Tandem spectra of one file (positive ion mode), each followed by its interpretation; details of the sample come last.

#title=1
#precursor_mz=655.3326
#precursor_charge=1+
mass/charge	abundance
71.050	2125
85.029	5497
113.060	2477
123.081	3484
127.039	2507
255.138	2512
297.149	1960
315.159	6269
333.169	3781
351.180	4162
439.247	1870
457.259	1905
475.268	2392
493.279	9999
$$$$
Likely formula C33H50O13 ([M+H]+, ion C33H51O13+). Estimated probability 0.95. Observed at 255 s.
Annotated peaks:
- 71.050 C4H7O+
- 85.029 C4H5O2+
- 113.060 C6H9O2+
- 123.081 C8H11O+
- 127.039 C6H7O3+
- 255.138 C17H19O2+
- 297.149 C19H21O3+
- 315.159 C19H23O4+
- 351.180 C19H27O6+
- 457.259 C27H37O6+ loss of C6H14O7
- 475.268 C27H39O7+ loss of C6H12O6
- 493.279 C27H41O8+ loss of C6H10O5

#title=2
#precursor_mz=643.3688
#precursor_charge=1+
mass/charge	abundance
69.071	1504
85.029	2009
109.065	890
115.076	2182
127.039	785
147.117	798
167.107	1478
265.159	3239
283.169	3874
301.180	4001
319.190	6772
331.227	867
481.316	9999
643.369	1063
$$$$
Likely formula C33H54O12 ([M+H]+, ion C33H55O12+). Estimated probability 0.99. Observed at 255 s.
Annotated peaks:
- 69.071 C5H9+
- 85.029 C4H5O2+
- 109.065 C7H9O+
- 115.076 C6H11O2+
- 127.039 C6H7O3+
- 147.117 C11H15+
- 167.107 C10H15O2+
- 265.159 C19H21O+
- 283.169 C19H23O2+
- 301.180 C19H25O3+
- 319.190 C19H27O4+
- 331.227 C21H31O3+
- 481.316 C27H45O7+ loss of C6H10O5
- 643.369 C33H55O12+ (precursor)

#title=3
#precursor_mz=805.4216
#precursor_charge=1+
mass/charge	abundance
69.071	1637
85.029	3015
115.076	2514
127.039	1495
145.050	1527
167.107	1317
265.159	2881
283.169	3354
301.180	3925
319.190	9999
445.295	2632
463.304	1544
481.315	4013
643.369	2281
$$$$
Likely formula C39H64O17 ([M+H]+, ion C39H65O17+). Estimated probability 0.94. Observed at 255 s.
Annotated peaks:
- 69.071 C5H9+
- 85.029 C4H5O2+
- 115.076 C6H11O2+
- 127.039 C6H7O3+
- 145.050 C6H9O4+
- 167.107 C10H15O2+
- 265.159 C19H21O+
- 283.169 C19H23O2+
- 301.180 C19H25O3+
- 319.190 C19H27O4+
- 445.295 C27H41O5+
- 481.315 C27H45O7+
- 643.369 C33H55O12+ loss of C6H10O5

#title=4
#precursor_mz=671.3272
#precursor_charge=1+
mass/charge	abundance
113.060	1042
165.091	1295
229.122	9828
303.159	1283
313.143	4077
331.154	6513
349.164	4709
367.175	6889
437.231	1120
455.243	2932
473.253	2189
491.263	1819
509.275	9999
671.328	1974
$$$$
Likely formula C33H50O14 ([M+H]+, ion C33H51O14+). Estimated probability 0.97. Observed at 256 s.
Annotated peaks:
- 113.060 C6H9O2+
- 165.091 C10H13O2+
- 229.122 C15H17O2+
- 303.159 C18H23O4+
- 313.143 C19H21O4+
- 331.154 C19H23O5+
- 349.164 C19H25O6+
- 367.175 C19H27O7+
- 473.253 C27H37O7+ loss of C6H14O7
- 491.263 C27H39O8+ loss of C6H12O6
- 509.275 C27H41O9+ loss of C6H10O5
- 671.328 C33H51O14+ (precursor)

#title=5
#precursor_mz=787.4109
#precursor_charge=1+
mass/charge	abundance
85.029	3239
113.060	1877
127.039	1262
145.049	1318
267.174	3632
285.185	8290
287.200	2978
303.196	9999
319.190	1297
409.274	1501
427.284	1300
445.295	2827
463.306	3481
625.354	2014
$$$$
Composition C39H63O16+; not identified further. Estimated probability 0.99. Observed at 256 s.
Annotated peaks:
- 85.029 C4H5O2+
- 113.060 C6H9O2+
- 127.039 C6H7O3+
- 145.049 C6H9O4+
- 267.174 C19H23O+
- 285.185 C19H25O2+
- 287.200 C19H27O2+
- 303.196 C19H27O3+
- 319.190 C19H27O4+
- 409.274 C27H37O3+
- 427.284 C27H39O4+
- 445.295 C27H41O5+
- 463.306 C27H43O6+

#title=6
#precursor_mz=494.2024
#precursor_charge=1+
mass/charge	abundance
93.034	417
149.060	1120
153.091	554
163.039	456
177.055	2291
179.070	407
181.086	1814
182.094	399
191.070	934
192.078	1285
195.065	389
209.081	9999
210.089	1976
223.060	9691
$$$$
Likely formula C24H28O10 ([M+NH4]+, ion C24H32NO10+). Estimated probability 0.99. Observed at 256 s.
Possible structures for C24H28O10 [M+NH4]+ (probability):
- 0.08 COc1cc(C(=O)C(COC(C)=O)Oc2c(OC)cc(C)cc2OC)cc(OC)c1OC(C)=O
- 0.04 COc1cc(C(OC(C)=O)C(C)Oc2c(OC)cc(C=CC(=O)O)cc2OC)cc(OC)c1O (in silico)
- 0.88 something else
Annotated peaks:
- 93.034 C6H5O+
- 149.060 C9H9O2+
- 153.091 C9H13O2+
- 163.039 C9H7O3+
- 177.055 C10H9O3+
- 179.070 C10H11O3+
- 181.086 C10H13O3+
- 191.070 C11H11O3+
- 192.078 C11H12O3+•
- 209.081 C11H13O4+
- 210.089 C11H14O4+•
- 223.060 C11H11O5+

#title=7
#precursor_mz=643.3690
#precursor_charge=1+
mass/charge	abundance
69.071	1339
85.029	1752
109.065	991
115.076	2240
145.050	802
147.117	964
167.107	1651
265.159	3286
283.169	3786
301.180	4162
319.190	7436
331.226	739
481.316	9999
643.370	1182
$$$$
Likely formula C33H54O12 ([M+H]+, ion C33H55O12+). Class: Steroids and steroid derivatives. Estimated probability 0.99. Observed at 257 s.
Annotated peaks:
- 69.071 C5H9+
- 85.029 C4H5O2+
- 109.065 C7H9O+
- 115.076 C6H11O2+
- 145.050 C6H9O4+
- 147.117 C11H15+
- 167.107 C10H15O2+
- 265.159 C19H21O+
- 283.169 C19H23O2+
- 301.180 C19H25O3+
- 319.190 C19H27O4+
- 331.226 C21H31O3+
- 481.316 C27H45O7+ loss of C6H10O5
- 643.370 C33H55O12+ (precursor)

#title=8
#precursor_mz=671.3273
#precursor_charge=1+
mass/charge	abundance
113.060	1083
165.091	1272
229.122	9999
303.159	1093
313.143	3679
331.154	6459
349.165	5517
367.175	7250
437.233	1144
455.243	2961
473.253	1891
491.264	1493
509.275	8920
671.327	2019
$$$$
Likely formula C33H50O14 ([M+H]+, ion C33H51O14+). Estimated probability 0.97. Observed at 257 s.
Annotated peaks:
- 113.060 C6H9O2+
- 165.091 C10H13O2+
- 229.122 C15H17O2+
- 303.159 C18H23O4+
- 313.143 C19H21O4+
- 331.154 C19H23O5+
- 349.165 C19H25O6+
- 367.175 C19H27O7+
- 473.253 C27H37O7+ loss of C6H14O7
- 491.264 C27H39O8+ loss of C6H12O6
- 509.275 C27H41O9+ loss of C6H10O5
- 671.327 C33H51O14+ (precursor)

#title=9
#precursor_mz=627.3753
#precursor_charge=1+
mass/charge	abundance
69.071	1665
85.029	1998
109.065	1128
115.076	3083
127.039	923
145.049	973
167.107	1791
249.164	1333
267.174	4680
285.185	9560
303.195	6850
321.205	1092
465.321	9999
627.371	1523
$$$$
Likely formula C33H54O11 ([M+H]+, ion C33H55O11+). Estimated probability 0.95. Observed at 257 s.
Annotated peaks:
- 69.071 C5H9+
- 85.029 C4H5O2+
- 109.065 C7H9O+
- 115.076 C6H11O2+
- 127.039 C6H7O3+
- 145.049 C6H9O4+
- 167.107 C10H15O2+
- 249.164 C19H21+
- 267.174 C19H23O+
- 285.185 C19H25O2+
- 303.195 C19H27O3+
- 465.321 C27H45O6+ loss of C6H10O5
- 627.371 C33H55O11+ (precursor)

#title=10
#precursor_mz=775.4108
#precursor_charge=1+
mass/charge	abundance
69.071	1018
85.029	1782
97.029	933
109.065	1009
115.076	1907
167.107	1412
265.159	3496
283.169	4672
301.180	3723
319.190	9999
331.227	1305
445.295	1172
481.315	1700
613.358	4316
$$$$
Likely formula C38H62O16 ([M+H]+, ion C38H63O16+). Estimated probability 0.94. Observed at 257 s.
Annotated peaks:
- 69.071 C5H9+
- 85.029 C4H5O2+
- 97.029 C5H5O2+
- 109.065 C7H9O+
- 115.076 C6H11O2+
- 167.107 C10H15O2+
- 265.159 C19H21O+
- 283.169 C19H23O2+
- 301.180 C19H25O3+
- 319.190 C19H27O4+
- 331.227 C21H31O3+
- 445.295 C27H41O5+
- 481.315 C27H45O7+
- 613.358 C32H53O11+ loss of C6H10O5

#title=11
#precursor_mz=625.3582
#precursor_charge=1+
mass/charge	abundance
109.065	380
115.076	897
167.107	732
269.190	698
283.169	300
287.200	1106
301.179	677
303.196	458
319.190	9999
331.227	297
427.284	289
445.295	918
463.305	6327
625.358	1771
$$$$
Composition C33H53O11+; not identified further. Class: Steroids and steroid derivatives. Estimated probability 0.98. Observed at 257 s.
Annotated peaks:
- 115.076 C6H11O2+
- 167.107 C10H15O2+
- 269.190 C19H25O+
- 287.200 C19H27O2+
- 301.179 C19H25O3+
- 303.196 C19H27O3+
- 319.190 C19H27O4+
- 445.295 C27H41O5+ loss of C6H12O6
- 463.305 C27H43O6+ loss of C6H10O5
- 625.358 C33H53O11+ (precursor)

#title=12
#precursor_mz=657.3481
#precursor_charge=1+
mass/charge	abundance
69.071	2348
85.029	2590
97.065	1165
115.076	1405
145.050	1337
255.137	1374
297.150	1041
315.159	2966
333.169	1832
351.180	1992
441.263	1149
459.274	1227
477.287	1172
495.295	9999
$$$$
Likely formula C33H52O13 ([M+H]+, ion C33H53O13+). Estimated probability 0.94. Observed at 257 s.
Annotated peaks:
- 69.071 C5H9+
- 85.029 C4H5O2+
- 97.065 C6H9O+
- 115.076 C6H11O2+
- 145.050 C6H9O4+
- 255.137 C17H19O2+
- 315.159 C19H23O4+
- 333.169 C19H25O5+
- 351.180 C19H27O6+
- 459.274 C27H39O6+ loss of C6H14O7
- 495.295 C27H43O8+ loss of C6H10O5

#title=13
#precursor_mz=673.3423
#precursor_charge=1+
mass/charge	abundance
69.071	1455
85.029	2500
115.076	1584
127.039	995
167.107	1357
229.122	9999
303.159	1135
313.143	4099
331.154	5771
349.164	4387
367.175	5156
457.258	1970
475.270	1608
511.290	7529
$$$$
Likely formula C33H52O14 ([M+H]+, ion C33H53O14+). Estimated probability 0.97. Observed at 258 s.
Annotated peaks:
- 69.071 C5H9+
- 85.029 C4H5O2+
- 115.076 C6H11O2+
- 127.039 C6H7O3+
- 167.107 C10H15O2+
- 229.122 C15H17O2+
- 303.159 C18H23O4+
- 313.143 C19H21O4+
- 331.154 C19H23O5+
- 349.164 C19H25O6+
- 367.175 C19H27O7+
- 475.270 C27H39O7+ loss of C6H14O7
- 511.290 C27H43O9+ loss of C6H10O5

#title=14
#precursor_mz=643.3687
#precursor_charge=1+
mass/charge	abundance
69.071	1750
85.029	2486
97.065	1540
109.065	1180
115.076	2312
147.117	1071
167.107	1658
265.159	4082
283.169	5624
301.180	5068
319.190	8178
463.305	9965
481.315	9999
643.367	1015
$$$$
Likely formula C33H54O12 ([M+H]+, ion C33H55O12+). Estimated probability 0.98. Observed at 258 s.
Annotated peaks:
- 69.071 C5H9+
- 85.029 C4H5O2+
- 97.065 C6H9O+
- 109.065 C7H9O+
- 115.076 C6H11O2+
- 147.117 C11H15+
- 167.107 C10H15O2+
- 265.159 C19H21O+
- 283.169 C19H23O2+
- 301.180 C19H25O3+
- 319.190 C19H27O4+
- 463.305 C27H43O6+ loss of C6H12O6
- 481.315 C27H45O7+ loss of C6H10O5
- 643.367 C33H55O12+ (precursor)

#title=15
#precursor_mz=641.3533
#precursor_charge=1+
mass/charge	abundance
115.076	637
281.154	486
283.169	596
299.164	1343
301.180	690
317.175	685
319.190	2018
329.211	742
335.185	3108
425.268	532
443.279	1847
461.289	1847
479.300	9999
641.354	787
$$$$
Composition C33H53O12+; not identified further. Estimated probability 0.97. Observed at 258 s.
Annotated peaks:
- 115.076 C6H11O2+
- 281.154 C19H21O2+
- 283.169 C19H23O2+
- 299.164 C19H23O3+
- 301.180 C19H25O3+
- 317.175 C19H25O4+
- 319.190 C19H27O4+
- 329.211 C21H29O3+
- 335.185 C19H27O5+
- 443.279 C27H39O5+ loss of C6H14O7
- 461.289 C27H41O6+ loss of C6H12O6
- 479.300 C27H43O7+ loss of C6H10O5
- 641.354 C33H53O12+ (precursor)

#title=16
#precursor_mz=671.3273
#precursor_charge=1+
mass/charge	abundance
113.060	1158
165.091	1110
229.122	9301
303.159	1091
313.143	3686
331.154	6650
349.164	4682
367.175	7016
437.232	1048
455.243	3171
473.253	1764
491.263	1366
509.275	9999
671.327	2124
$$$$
Likely formula C33H50O14 ([M+H]+, ion C33H51O14+). Estimated probability 0.97. Observed at 258 s.
Annotated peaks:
- 113.060 C6H9O2+
- 165.091 C10H13O2+
- 229.122 C15H17O2+
- 303.159 C18H23O4+
- 313.143 C19H21O4+
- 331.154 C19H23O5+
- 349.164 C19H25O6+
- 367.175 C19H27O7+
- 473.253 C27H37O7+ loss of C6H14O7
- 491.263 C27H39O8+ loss of C6H12O6
- 509.275 C27H41O9+ loss of C6H10O5
- 671.327 C33H51O14+ (precursor)

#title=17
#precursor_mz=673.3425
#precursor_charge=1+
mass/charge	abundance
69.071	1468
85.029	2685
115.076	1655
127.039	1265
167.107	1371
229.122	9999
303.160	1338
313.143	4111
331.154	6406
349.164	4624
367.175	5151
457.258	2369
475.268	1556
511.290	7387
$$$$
Likely formula C33H52O14 ([M+H]+, ion C33H53O14+). Estimated probability 0.97. Observed at 259 s.
Annotated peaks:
- 69.071 C5H9+
- 85.029 C4H5O2+
- 115.076 C6H11O2+
- 127.039 C6H7O3+
- 167.107 C10H15O2+
- 229.122 C15H17O2+
- 303.160 C18H23O4+
- 313.143 C19H21O4+
- 331.154 C19H23O5+
- 349.164 C19H25O6+
- 367.175 C19H27O7+
- 475.268 C27H39O7+ loss of C6H14O7
- 511.290 C27H43O9+ loss of C6H10O5

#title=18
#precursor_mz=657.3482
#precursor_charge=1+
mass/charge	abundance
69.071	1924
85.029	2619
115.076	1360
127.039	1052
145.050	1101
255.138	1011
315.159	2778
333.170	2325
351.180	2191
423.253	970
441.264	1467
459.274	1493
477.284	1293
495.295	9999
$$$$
Likely formula C33H52O13 ([M+H]+, ion C33H53O13+). Estimated probability 0.94. Observed at 259 s.
Annotated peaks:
- 69.071 C5H9+
- 85.029 C4H5O2+
- 115.076 C6H11O2+
- 127.039 C6H7O3+
- 145.050 C6H9O4+
- 255.138 C17H19O2+
- 315.159 C19H23O4+
- 333.170 C19H25O5+
- 351.180 C19H27O6+
- 459.274 C27H39O6+ loss of C6H14O7
- 477.284 C27H41O7+ loss of C6H12O6
- 495.295 C27H43O8+ loss of C6H10O5

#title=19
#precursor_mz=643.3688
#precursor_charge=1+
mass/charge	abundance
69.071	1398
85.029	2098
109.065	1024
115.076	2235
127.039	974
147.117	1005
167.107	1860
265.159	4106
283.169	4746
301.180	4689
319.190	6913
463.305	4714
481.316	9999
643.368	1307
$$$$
Likely formula C33H54O12 ([M+H]+, ion C33H55O12+). Class: Steroids and steroid derivatives. Estimated probability 0.98. Observed at 259 s.
Annotated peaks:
- 69.071 C5H9+
- 85.029 C4H5O2+
- 109.065 C7H9O+
- 115.076 C6H11O2+
- 127.039 C6H7O3+
- 147.117 C11H15+
- 167.107 C10H15O2+
- 265.159 C19H21O+
- 283.169 C19H23O2+
- 301.180 C19H25O3+
- 319.190 C19H27O4+
- 463.305 C27H43O6+ loss of C6H12O6
- 481.316 C27H45O7+ loss of C6H10O5
- 643.368 C33H55O12+ (precursor)

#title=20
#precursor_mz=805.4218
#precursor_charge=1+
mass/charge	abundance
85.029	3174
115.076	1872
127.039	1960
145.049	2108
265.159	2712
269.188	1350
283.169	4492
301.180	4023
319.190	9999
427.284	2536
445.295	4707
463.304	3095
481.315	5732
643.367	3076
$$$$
Likely formula C39H64O17 ([M+H]+, ion C39H65O17+). Estimated probability 0.94. Observed at 259 s.
Annotated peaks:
- 85.029 C4H5O2+
- 115.076 C6H11O2+
- 127.039 C6H7O3+
- 145.049 C6H9O4+
- 265.159 C19H21O+
- 283.169 C19H23O2+
- 301.180 C19H25O3+
- 319.190 C19H27O4+
- 427.284 C27H39O4+
- 445.295 C27H41O5+

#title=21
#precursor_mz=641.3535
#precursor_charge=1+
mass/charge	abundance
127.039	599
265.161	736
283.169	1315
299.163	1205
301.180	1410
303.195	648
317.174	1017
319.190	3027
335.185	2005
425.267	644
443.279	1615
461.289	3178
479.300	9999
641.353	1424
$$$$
Composition C33H53O12+; not identified further. Estimated probability 0.97. Observed at 259 s.
Annotated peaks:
- 127.039 C6H7O3+
- 283.169 C19H23O2+
- 301.180 C19H25O3+
- 303.195 C19H27O3+
- 317.174 C19H25O4+
- 319.190 C19H27O4+
- 335.185 C19H27O5+
- 443.279 C27H39O5+ loss of C6H14O7
- 461.289 C27H41O6+ loss of C6H12O6
- 479.300 C27H43O7+ loss of C6H10O5
- 641.353 C33H53O12+ (precursor)

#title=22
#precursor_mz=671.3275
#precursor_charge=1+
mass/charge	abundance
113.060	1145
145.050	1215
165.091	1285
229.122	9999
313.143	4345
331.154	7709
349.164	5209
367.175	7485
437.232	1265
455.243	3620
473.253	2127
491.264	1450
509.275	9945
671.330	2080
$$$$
Likely formula C33H50O14 ([M+H]+, ion C33H51O14+). Class: Steroids and steroid derivatives. Estimated probability 0.97. Observed at 259 s.
Annotated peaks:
- 113.060 C6H9O2+
- 145.050 C6H9O4+
- 165.091 C10H13O2+
- 229.122 C15H17O2+
- 313.143 C19H21O4+
- 331.154 C19H23O5+
- 349.164 C19H25O6+
- 367.175 C19H27O7+
- 473.253 C27H37O7+ loss of C6H14O7
- 491.264 C27H39O8+ loss of C6H12O6
- 509.275 C27H41O9+ loss of C6H10O5
- 671.330 C33H51O14+ (precursor)

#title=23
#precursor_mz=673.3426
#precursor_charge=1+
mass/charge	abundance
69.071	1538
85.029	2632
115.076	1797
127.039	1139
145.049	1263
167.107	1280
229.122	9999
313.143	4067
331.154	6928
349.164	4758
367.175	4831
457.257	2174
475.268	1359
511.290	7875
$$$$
Likely formula C33H52O14 ([M+H]+, ion C33H53O14+). Estimated probability 0.97. Observed at 260 s.
Annotated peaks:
- 69.071 C5H9+
- 85.029 C4H5O2+
- 115.076 C6H11O2+
- 127.039 C6H7O3+
- 145.049 C6H9O4+
- 167.107 C10H15O2+
- 229.122 C15H17O2+
- 313.143 C19H21O4+
- 331.154 C19H23O5+
- 349.164 C19H25O6+
- 367.175 C19H27O7+
- 475.268 C27H39O7+ loss of C6H14O7
- 511.290 C27H43O9+ loss of C6H10O5

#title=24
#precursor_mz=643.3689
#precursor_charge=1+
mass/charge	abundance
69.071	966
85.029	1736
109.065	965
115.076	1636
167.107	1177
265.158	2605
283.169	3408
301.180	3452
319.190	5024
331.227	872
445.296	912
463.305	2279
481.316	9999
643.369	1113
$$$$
Likely formula C33H54O12 ([M+H]+, ion C33H55O12+). Class: Steroids and steroid derivatives. Estimated probability 0.98. Observed at 260 s.
Annotated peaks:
- 69.071 C5H9+
- 85.029 C4H5O2+
- 109.065 C7H9O+
- 115.076 C6H11O2+
- 167.107 C10H15O2+
- 265.158 C19H21O+
- 283.169 C19H23O2+
- 301.180 C19H25O3+
- 319.190 C19H27O4+
- 331.227 C21H31O3+
- 445.296 C27H41O5+ loss of C6H14O7
- 463.305 C27H43O6+ loss of C6H12O6
- 481.316 C27H45O7+ loss of C6H10O5
- 643.369 C33H55O12+ (precursor)

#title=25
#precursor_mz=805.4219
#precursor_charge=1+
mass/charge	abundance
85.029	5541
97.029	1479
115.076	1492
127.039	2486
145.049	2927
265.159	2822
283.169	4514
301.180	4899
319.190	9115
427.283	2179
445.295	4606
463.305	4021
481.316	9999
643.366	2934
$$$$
Likely formula C39H64O17 ([M+H]+, ion C39H65O17+). Estimated probability 0.93. Observed at 260 s.
Annotated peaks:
- 85.029 C4H5O2+
- 97.029 C5H5O2+
- 115.076 C6H11O2+
- 127.039 C6H7O3+
- 145.049 C6H9O4+
- 265.159 C19H21O+
- 283.169 C19H23O2+
- 301.180 C19H25O3+
- 319.190 C19H27O4+
- 445.295 C27H41O5+
- 463.305 C27H43O6+
- 481.316 C27H45O7+

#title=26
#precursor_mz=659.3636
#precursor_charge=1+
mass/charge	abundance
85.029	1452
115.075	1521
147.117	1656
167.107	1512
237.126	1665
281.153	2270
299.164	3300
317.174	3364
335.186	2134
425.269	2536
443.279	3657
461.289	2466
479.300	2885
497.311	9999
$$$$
Likely formula C33H54O13 ([M+H]+, ion C33H55O13+). Class: Steroids and steroid derivatives. Estimated probability 0.97. Observed at 260 s.
Annotated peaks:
- 85.029 C4H5O2+
- 115.075 C6H11O2+
- 147.117 C11H15+
- 167.107 C10H15O2+
- 281.153 C19H21O2+
- 299.164 C19H23O3+
- 317.174 C19H25O4+
- 335.186 C19H27O5+
- 461.289 C27H41O6+ loss of C6H14O7
- 479.300 C27H43O7+ loss of C6H12O6
- 497.311 C27H45O8+ loss of C6H10O5

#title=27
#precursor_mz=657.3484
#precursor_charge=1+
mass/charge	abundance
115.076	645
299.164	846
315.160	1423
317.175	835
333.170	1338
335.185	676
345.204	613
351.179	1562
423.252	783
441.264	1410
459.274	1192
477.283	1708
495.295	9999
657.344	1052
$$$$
Likely formula C33H52O13 ([M+H]+, ion C33H53O13+). Estimated probability 0.91. Observed at 260 s.
Annotated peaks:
- 115.076 C6H11O2+
- 299.164 C19H23O3+
- 315.160 C19H23O4+
- 317.175 C19H25O4+
- 333.170 C19H25O5+
- 335.185 C19H27O5+
- 459.274 C27H39O6+ loss of C6H14O7
- 495.295 C27H43O8+ loss of C6H10O5
- 657.344 C33H53O13+ (precursor)

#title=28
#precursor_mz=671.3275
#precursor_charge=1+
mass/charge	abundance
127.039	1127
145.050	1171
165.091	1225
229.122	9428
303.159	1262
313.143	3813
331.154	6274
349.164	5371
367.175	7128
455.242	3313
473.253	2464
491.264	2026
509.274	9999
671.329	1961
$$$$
Likely formula C33H50O14 ([M+H]+, ion C33H51O14+). Estimated probability 0.97. Observed at 261 s.
Annotated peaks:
- 127.039 C6H7O3+
- 145.050 C6H9O4+
- 165.091 C10H13O2+
- 229.122 C15H17O2+
- 303.159 C18H23O4+
- 313.143 C19H21O4+
- 331.154 C19H23O5+
- 349.164 C19H25O6+
- 367.175 C19H27O7+
- 473.253 C27H37O7+ loss of C6H14O7
- 491.264 C27H39O8+ loss of C6H12O6
- 509.274 C27H41O9+ loss of C6H10O5
- 671.329 C33H51O14+ (precursor)

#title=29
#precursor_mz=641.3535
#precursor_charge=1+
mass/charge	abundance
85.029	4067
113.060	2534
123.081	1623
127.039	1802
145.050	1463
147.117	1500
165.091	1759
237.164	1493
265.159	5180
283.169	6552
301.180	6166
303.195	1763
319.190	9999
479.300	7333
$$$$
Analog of (1beta,3beta,9xi,11alpha,14xi)-1,3,11-Trihydroxyfurosta-5,20(22),25-trien-27-yl beta-D-glucopyranoside (C=C(CCC1=C(C)C2C(CC3C4CC=C5CC(O)CC(O)C5(C)C4C(O)CC32C)O1)COC1OC(CO)C(O)C(O)C1O); mass difference +34.0055, +H2O2. Likely C33H52O12, observed as [M+H]+. The link is tentative. Observed at 261 s.
Annotated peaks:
- 85.029 C4H5O2+
- 113.060 C6H9O2+
- 123.081 C8H11O+
- 127.039 C6H7O3+
- 145.050 C6H9O4+
- 147.117 C11H15+
- 165.091 C10H13O2+
- 283.169 C19H23O2+
- 301.180 C19H25O3+
- 303.195 C19H27O3+
- 319.190 C19H27O4+
- 479.300 C27H43O7+ loss of C6H10O5

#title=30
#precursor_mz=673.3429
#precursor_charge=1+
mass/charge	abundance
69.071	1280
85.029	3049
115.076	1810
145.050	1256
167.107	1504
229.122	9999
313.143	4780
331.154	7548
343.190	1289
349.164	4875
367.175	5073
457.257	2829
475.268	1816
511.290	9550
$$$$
Likely formula C33H52O14 ([M+H]+, ion C33H53O14+). Estimated probability 0.97. Observed at 261 s.
Annotated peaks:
- 69.071 C5H9+
- 85.029 C4H5O2+
- 115.076 C6H11O2+
- 145.050 C6H9O4+
- 167.107 C10H15O2+
- 229.122 C15H17O2+
- 313.143 C19H21O4+
- 331.154 C19H23O5+
- 343.190 C21H27O4+
- 349.164 C19H25O6+
- 367.175 C19H27O7+
- 475.268 C27H39O7+ loss of C6H14O7
- 511.290 C27H43O9+ loss of C6H10O5

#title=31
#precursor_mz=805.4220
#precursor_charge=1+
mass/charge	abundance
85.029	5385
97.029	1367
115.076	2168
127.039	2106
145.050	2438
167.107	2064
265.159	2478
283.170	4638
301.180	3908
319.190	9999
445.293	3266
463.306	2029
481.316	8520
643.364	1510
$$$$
Likely formula C39H64O17 ([M+H]+, ion C39H65O17+). Estimated probability 0.94. Observed at 261 s.
Annotated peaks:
- 85.029 C4H5O2+
- 97.029 C5H5O2+
- 115.076 C6H11O2+
- 127.039 C6H7O3+
- 145.050 C6H9O4+
- 167.107 C10H15O2+
- 265.159 C19H21O+
- 283.170 C19H23O2+
- 301.180 C19H25O3+
- 319.190 C19H27O4+
- 463.306 C27H43O6+
- 481.316 C27H45O7+

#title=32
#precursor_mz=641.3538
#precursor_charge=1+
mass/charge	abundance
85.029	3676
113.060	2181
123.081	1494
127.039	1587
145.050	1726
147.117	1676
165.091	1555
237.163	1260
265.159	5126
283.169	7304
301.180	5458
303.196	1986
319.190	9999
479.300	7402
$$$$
Level 3: related to the [M+H]+ ion of (1beta,3beta,9xi,11alpha,14xi)-1,3,11-Trihydroxyfurosta-5,20(22),25-trien-27-yl beta-D-glucopyranoside, C=C(CCC1=C(C)C2C(CC3C4CC=C5CC(O)CC(O)C5(C)C4C(O)CC32C)O1)COC1OC(CO)C(O)C(O)C1O, with +H2O2 (+34.0055 Da). Formula C33H52O12, [M+H]+. The formula is firmer than the structure. Observed at 262 s.
Annotated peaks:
- 85.029 C4H5O2+
- 113.060 C6H9O2+
- 123.081 C8H11O+
- 127.039 C6H7O3+
- 145.050 C6H9O4+
- 147.117 C11H15+
- 165.091 C10H13O2+
- 283.169 C19H23O2+
- 301.180 C19H25O3+
- 303.196 C19H27O3+
- 319.190 C19H27O4+
- 479.300 C27H43O7+ loss of C6H10O5

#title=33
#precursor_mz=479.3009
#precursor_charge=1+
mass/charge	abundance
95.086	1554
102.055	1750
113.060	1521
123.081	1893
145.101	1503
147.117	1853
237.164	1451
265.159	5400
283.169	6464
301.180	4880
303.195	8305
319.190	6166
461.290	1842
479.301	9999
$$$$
Composition C27H43O7+; not identified further. Possibly formed in the source. Estimated probability 0.99. Observed at 262 s.
Annotated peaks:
- 95.086 C7H11+
- 113.060 C6H9O2+
- 123.081 C8H11O+
- 145.101 C11H13+
- 147.117 C11H15+
- 237.164 C18H21+
- 301.180 C19H25O3+ loss of C8H18O4
- 303.195 C19H27O3+ loss of C8H16O4
- 319.190 C19H27O4+ loss of C8H16O3
- 461.290 C27H41O6+ loss of H2O
- 479.301 C27H43O7+ (precursor)

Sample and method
Organism: Rohdea japonica
Mass spectrometer: Orbitrap Fusion
Setting: botanical garden, adult live plants
Material: leaf
Study: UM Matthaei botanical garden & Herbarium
Keywords: Plant peptides
MassIVE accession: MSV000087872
